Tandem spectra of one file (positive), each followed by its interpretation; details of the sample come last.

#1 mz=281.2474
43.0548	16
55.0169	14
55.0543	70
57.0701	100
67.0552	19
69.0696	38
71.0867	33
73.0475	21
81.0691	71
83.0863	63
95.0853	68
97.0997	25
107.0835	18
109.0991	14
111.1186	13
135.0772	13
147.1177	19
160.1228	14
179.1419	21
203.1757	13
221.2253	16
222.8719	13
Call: The ion is C18H33O2+. Class: Fatty Acyls. Confidence 1.00.
Fragment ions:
  221.2253 C16H29+ (C2H4O2 lost)
  179.1419 C12H19O+
  95.0853 C7H11+
  83.0863 C6H11+
  81.0691 C6H9+
  69.0696 C5H9+
  57.0701 C4H9+
  55.0543 C4H7+
  55.0169 C3H3O+
  43.0548 C3H7+

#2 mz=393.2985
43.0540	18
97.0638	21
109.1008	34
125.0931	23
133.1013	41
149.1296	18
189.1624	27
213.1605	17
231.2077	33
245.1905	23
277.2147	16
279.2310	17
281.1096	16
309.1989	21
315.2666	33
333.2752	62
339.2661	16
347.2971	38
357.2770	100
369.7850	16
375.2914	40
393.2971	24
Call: The ion is C24H41O4+. Confidence 0.94.
Fragment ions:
  393.2971 C24H41O4+ (precursor)
  357.2770 C24H37O2+ (2 H2O lost)
  339.2661 C24H35O+ (3 H2O lost)
  315.2666 C22H35O+ (C2H6O3 lost)
  279.2310 C18H31O2+
  277.2147 C18H29O2+
  245.1905 C17H25O+
  189.1624 C14H21+
  133.1013 C10H13+
  109.1008 C8H13+
  97.0638 C6H9O+
  43.0540 C3H7+

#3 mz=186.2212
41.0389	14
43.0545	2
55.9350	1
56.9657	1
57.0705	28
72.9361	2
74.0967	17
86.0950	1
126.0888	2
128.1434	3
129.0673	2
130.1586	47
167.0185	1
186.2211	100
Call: The ion is C12H28N+. Class: Organonitrogen compounds. Confidence 1.00.
Fragment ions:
  186.2211 C12H28N+ (precursor)
  130.1586 C8H20N+ (C4H8 lost)
  128.1434 C8H18N+ (C4H10 lost)
  74.0967 C4H12N+
  57.0705 C4H9+
  41.0389 C3H5+

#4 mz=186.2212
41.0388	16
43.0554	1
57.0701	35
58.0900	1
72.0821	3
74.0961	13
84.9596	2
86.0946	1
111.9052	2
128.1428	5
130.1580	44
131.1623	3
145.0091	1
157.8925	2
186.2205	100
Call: The ion is C12H28N+. Class: Organonitrogen compounds. Confidence 1.00.
Fragment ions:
  186.2205 C12H28N+ (precursor)
  130.1580 C8H20N+ (C4H8 lost)
  128.1428 C8H18N+ (C4H10 lost)
  74.0961 C4H12N+
  57.0701 C4H9+
  41.0388 C3H5+

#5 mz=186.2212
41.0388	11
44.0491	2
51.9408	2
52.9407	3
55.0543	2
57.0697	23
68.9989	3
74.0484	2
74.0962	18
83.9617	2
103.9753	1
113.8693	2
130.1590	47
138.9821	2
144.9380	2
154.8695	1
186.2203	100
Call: The ion is C12H28N+. Class: Organonitrogen compounds. Confidence 1.00.
Fragment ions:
  186.2203 C12H28N+ (precursor)
  130.1590 C8H20N+ (C4H8 lost)
  74.0962 C4H12N+
  57.0697 C4H9+
  55.0543 C4H7+
  41.0388 C3H5+

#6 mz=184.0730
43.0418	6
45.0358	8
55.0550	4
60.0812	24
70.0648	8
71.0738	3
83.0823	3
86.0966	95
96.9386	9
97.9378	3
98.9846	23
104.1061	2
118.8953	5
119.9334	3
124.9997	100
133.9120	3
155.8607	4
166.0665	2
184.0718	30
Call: The ion is C5H15NO4P+. Confidence 1.00.
Fragment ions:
  184.0718 C5H15NO4P+ (precursor)
  124.9997 C2H6O4P+ (C3H9N lost)
  98.9846 H4O4P+ (C5H11N lost)
  86.0966 C5H12N+ (H3PO4 lost)
  70.0648 C4H8N+
  60.0812 C3H10N+
  55.0550 C4H7+

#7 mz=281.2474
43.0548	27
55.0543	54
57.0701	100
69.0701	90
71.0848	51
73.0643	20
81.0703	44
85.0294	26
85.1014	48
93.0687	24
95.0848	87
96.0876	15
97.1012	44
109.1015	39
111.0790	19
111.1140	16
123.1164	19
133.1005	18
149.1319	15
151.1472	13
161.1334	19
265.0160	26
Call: Level 4: C18H33O2+.
Fragment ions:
  151.1472 C11H19+
  149.1319 C11H17+
  133.1005 C10H13+
  123.1164 C9H15+
  109.1015 C8H13+
  97.1012 C7H13+
  95.0848 C7H11+
  93.0687 C7H9+
  85.1014 C6H13+
  81.0703 C6H9+
  73.0643 C4H9O+
  71.0848 C5H11+
  69.0701 C5H9+
  57.0701 C4H9+
  55.0543 C4H7+
  43.0548 C3H7+

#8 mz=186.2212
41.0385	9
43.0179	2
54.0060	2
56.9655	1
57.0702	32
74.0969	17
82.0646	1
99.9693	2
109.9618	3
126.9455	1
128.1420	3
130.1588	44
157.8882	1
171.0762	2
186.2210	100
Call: The ion is C12H28N+. Class: Organonitrogen compounds. Confidence 1.00.
Fragment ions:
  186.2210 C12H28N+ (precursor)
  130.1588 C8H20N+ (C4H8 lost)
  74.0969 C4H12N+
  57.0702 C4H9+
  41.0385 C3H5+

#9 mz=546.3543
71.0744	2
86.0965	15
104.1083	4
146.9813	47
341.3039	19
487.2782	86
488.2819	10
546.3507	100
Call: Tentative: LPC 18:0 (C26H54NO7P, [M+Na]+). Class: lysophosphatidylcholine.
Fragment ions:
  546.3507 C26H54NNaO7P+ (precursor)
  487.2782 C23H45NaO7P+ (C3H9N lost)
  341.3039 C21H41O3+
  146.9813 C2H5NaO4P+
  86.0965 C5H12N+

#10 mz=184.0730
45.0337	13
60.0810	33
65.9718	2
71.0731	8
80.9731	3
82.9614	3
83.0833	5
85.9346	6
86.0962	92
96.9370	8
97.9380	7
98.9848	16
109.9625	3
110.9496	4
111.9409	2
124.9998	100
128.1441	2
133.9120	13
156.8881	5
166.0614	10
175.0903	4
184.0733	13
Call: The ion is C5H15NO4P+. Confidence 1.00.
Fragment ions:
  184.0733 C5H15NO4P+ (precursor)
  166.0614 C5H13NO3P+ (H2O lost)
  124.9998 C2H6O4P+ (C3H9N lost)
  98.9848 H4O4P+ (C5H11N lost)
  86.0962 C5H12N+ (H3PO4 lost)
  60.0810 C3H10N+
  45.0337 C2H5O+

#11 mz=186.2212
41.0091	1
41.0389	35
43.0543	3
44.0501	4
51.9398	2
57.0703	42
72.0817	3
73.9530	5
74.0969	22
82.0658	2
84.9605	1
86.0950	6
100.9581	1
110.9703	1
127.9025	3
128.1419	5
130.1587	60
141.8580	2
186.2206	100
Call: The ion is C12H28N+. Class: Organonitrogen compounds. Confidence 1.00.
Fragment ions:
  186.2206 C12H28N+ (precursor)
  130.1587 C8H20N+ (C4H8 lost)
  74.0969 C4H12N+
  57.0703 C4H9+
  44.0501 C2H6N+
  43.0543 C3H7+
  41.0389 C3H5+

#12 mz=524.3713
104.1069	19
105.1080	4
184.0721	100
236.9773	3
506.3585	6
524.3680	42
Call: lysophosphatidylcholine; LPC 18:0; C26H54NO7P; [M+H]+. The spectrum gives chain length, not branching or attachment site.
Fragment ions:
  524.3680 C26H55NO7P+ (precursor)
  506.3585 C26H53NO6P+ (H2O lost)
  184.0721 C5H15NO4P+
  104.1069 C5H14NO+

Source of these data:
Organism or sample type: Homo sapiens
MS platform: 6545 Q-TOF LC/MS
Data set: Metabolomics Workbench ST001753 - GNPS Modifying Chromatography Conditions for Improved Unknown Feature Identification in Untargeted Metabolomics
